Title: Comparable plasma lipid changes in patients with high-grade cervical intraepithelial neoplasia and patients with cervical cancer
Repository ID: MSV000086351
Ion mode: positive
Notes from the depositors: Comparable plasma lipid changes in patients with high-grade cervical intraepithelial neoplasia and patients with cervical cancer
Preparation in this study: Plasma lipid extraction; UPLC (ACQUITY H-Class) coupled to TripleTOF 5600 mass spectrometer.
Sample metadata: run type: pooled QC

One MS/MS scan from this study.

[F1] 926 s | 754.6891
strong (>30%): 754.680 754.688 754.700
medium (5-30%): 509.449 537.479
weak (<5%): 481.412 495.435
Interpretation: Composition C46H92NO6+; not identified further. Class: Glycerolipids. Confidence 0.97.
